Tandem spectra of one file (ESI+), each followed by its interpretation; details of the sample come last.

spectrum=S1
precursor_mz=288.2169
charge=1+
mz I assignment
81.0700 10 C6H9+
95.0856 23 C7H11+
97.0648 4 C6H9O+
106.0862 9
107.0855 5 C8H11+
109.1012 4 C8H13+
111.0805 10 C7H11O+
119.0857 9 C9H11+
121.1012 7 C9H13+
123.0804 5 C8H11O+
133.1012 6 C10H13+
135.1169 20 C10H15+
141.0911 5 C8H13O2+
143.0705 16 C7H11O3+
147.1168 9 C11H15+
159.1016 6 C8H15O3+
161.0809 32 C7H13O4+
175.0966 16 C8H15O4+
175.1483 100 C13H19+
177.1640 11 C13H21+
179.1072 9
179.1432 7 C12H19O+
193.1223 4 C12H17O2+
193.1589 14 C13H21O+
203.1432 8 C14H19O+
207.1016 4
211.1331 6 C12H19O3+
211.1694 7 C13H23O2+
221.1177 4
221.1536 21 C14H21O2+
239.1279 13
239.1644 46 C14H23O3+
253.1437 5
253.1800 22 C15H25O3+
271.1539 5
271.1904 12 C15H27O4+
$$$$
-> Composition C15H30NO4+; not identified further. tR 17.3 min.

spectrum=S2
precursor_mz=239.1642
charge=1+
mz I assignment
81.0699 12 C6H9+
83.0855 11 C6H11+
95.0492 49 C6H7O+
95.0856 19 C7H11+
97.0649 12 C6H9O+
105.0700 12 C8H9+
107.0855 15 C8H11+
109.0648 17 C7H9O+
109.1012 11 C8H13+
119.0856 24 C9H11+
121.1013 15 C9H13+
123.0805 12 C8H11O+
133.1013 20 C10H13+
135.1169 37 C10H15+
137.0599 14 C8H9O2+
137.0964 11 C9H13O+
147.1169 16 C11H15+
149.0961 12 C10H13O+
161.0961 18 C11H13O+
161.1325 18 C12H17+
163.0754 12
163.1117 11 C11H15O+
165.0911 12 C10H13O2+
165.1274 12 C11H17O+
171.1169 12 C13H15+
175.1482 35 C13H19+
179.1067 28 C11H15O2+
179.1431 12 C12H19O+
189.1274 14 C13H17O+
193.1225 10 C12H17O2+
193.1588 27 C13H21O+
207.0656 17
207.1017 33
207.1381 100 C13H19O2+
221.1538 30 C14H21O2+
239.1645 45 precursor
$$$$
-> Composition C14H23O3+; not identified further. tR 17.4 min.

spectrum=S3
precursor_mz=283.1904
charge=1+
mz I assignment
93.0700 15 C7H9+
95.0857 23 C7H11+
109.1013 44 C8H13+
111.0805 17 C7H11O+
121.1011 23 C9H13+
123.0806 25 C8H11O+
135.1171 16 C10H15+
137.0963 51 C9H13O+
145.1014 23 C11H13+
149.0962 31 C10H13O+
155.1067 26 C9H15O2+
159.1171 24
163.0757 16
163.1120 30 C11H15O+
173.0964 21
177.0912 24
177.1275 18 C12H17O+
187.1120 21 C13H15O+
191.1070 41
205.1224 43 C13H17O2+
209.1173 21 C12H17O3+
219.1020 17
219.1382 19 C14H19O2+
219.1746 52 C15H23O+
223.0968 17
223.1120 19
223.1333 46 C13H19O3+
229.1590 23 C16H21O+
233.1175 26
237.1488 16 C14H21O3+
237.1852 47 C15H25O2+
247.1694 100 C16H23O2+
251.1276 35
265.1443 27
265.1801 84 C16H25O3+
283.1904 31 precursor
$$$$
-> Composition C16H27O4+; not identified further. tR 17.4 min.

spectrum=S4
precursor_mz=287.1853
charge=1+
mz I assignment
69.0700 6 C5H9+
95.0855 8 C7H11+
97.0649 6 C6H9O+
107.0855 9 C8H11+
109.1014 6 C8H13+
111.0441 7 C6H7O2+
111.1169 16 C8H15+
113.0598 7 C6H9O2+
121.1012 8 C9H13+
135.0805 7 C9H11O+
149.1328 7 C11H17+
157.1013 7 C12H13+
159.1168 7 C12H15+
167.1066 5 C10H15O2+
167.1431 43 C11H19O+
173.1326 8 C13H17+
177.1274 6 C12H17O+
181.1585 6 C12H21O+
183.1169 7 C14H15+
185.1327 6 C14H17+
191.1431 9 C13H19O+
195.1018 7
201.1276 11 C14H17O+
209.1537 17 C13H21O2+
213.1274 7
219.1380 14 C14H19O2+
227.1066 8
227.1431 6
231.1385 7
237.1487 36 C14H21O3+
241.1217 7
241.1587 7
241.1800 7 C14H25O3+
255.1592 100 C14H23O4+
269.1542 11
269.1737 7
$$$$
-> C15H27O5+; most likely C15H26O5 as [M+H]+. No structure assigned. tR 17.4 min.

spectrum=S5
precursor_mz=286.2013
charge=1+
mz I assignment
81.0699 5 C6H9+
83.0493 5 C5H7O+
109.1013 5 C8H13+
111.0441 100 C6H7O2+
115.0391 8 C5H7O3+
119.0857 7 C9H11+
121.1012 20 C9H13+
131.0858 4
133.1013 6 C10H13+
137.1328 5 C10H17+
143.0705 23 C7H11O3+
157.1015 6 C12H13+
159.0804 4
159.1168 18 C12H15+
161.0962 6
173.1326 6 C13H17+
177.0913 8
177.1273 6 C12H17O+
179.1069 8
183.1171 7 C14H15+
191.1434 4
195.1018 5
201.1272 14 C14H17O+
205.0860 5
208.1411 4
219.1380 34 C14H19O2+
226.1312 5
232.1416 12
233.1537 18 C15H21O2+
237.1117 6
237.1487 41 C14H21O3+
251.1642 11 C15H23O3+
254.1466 4
269.1393 5
269.1744 14 C15H25O4+
272.1579 4
$$$$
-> Composition C15H28NO4+; not identified further. tR 17.4 min.

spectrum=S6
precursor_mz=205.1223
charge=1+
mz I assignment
87.0441 100 C4H7O2+
93.0700 6 C7H9+
105.0335 3
105.0700 2
107.0854 4
109.0650 4
109.1012 4
117.0700 2
121.0648 5 C8H9O+
121.1012 4 C9H13+
131.0856 5 C10H11+
133.1013 3
135.0442 7 C8H7O2+
135.1170 2
137.0598 3
145.0414 3
145.0648 5 C10H9O+
145.1012 14 C11H13+
147.0806 3
149.0234 12
149.1327 3
151.1118 5 C10H15O+
159.0805 4
159.1169 12 C12H15+
161.0730 3
161.0964 2
163.0755 3
163.1118 6 C11H15O+
173.0365 12
173.0598 2
173.0961 5 C12H13O+
177.0912 3
177.1274 5 C12H17O+
187.1119 12 C13H15O+
187.1483 3
205.1225 57 precursor
$$$$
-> Composition C13H17O2+; not identified further. tR 17.5 min.

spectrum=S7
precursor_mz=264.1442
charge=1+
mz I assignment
68.9972 2
69.0700 9 C5H9+
71.0162 4
97.0649 6 C6H9O+
101.0234 100 C4H5O3+
119.0338 13 C4H7O4+
129.0910 4
149.0967 2
157.0371 2
158.1044 4
187.0966 15 C9H15O4+
190.9567 2
215.0916 5 C10H15O5+
232.1056 5
232.1327 4
233.1024 10 C10H17O6+
246.1567 5
247.1181 4
$$$$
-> Composition C11H22NO6+; not identified further. tR 17.5 min.

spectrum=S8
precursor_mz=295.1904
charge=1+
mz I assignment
95.0492 93 C6H7O+
97.1013 43 C7H13+
107.0856 39 C8H11+
121.1011 25 C9H13+
123.0803 23 C8H11O+
125.0962 79 C8H13O+
133.1013 31 C10H13+
135.0806 27 C9H11O+
135.1168 23 C10H15+
137.0599 51 C8H9O2+
147.1169 37 C11H15+
157.1013 23 C12H13+
161.0962 34 C11H13O+
171.1167 23
175.1120 39 C12H15O+
189.0908 30
189.1272 26 C13H17O+
203.1070 55
203.1279 66 C10H19O4+
207.1378 27 C13H19O2+
217.1225 34 C14H17O2+
217.1587 32 C15H21O+
221.1172 26 C13H17O3+
221.1536 25 C14H21O2+
235.1329 47 C14H19O3+
245.1174 31
245.1534 45 C16H21O2+
249.1485 28 C15H21O3+
249.1854 29 C16H25O2+
263.1049 37
263.1282 48
263.1642 86 C16H23O3+
277.1211 80
277.1432 46
277.1798 100 C17H25O3+
295.1882 81 precursor
$$$$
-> Composition C17H27O4+; not identified further. tR 17.5 min.

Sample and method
Source given for the study: environmental samples
This injection: method: laboratory 24; material: marine dissolved organic matter, PPL extract; extract: PPL solid-phase extraction
Dataset: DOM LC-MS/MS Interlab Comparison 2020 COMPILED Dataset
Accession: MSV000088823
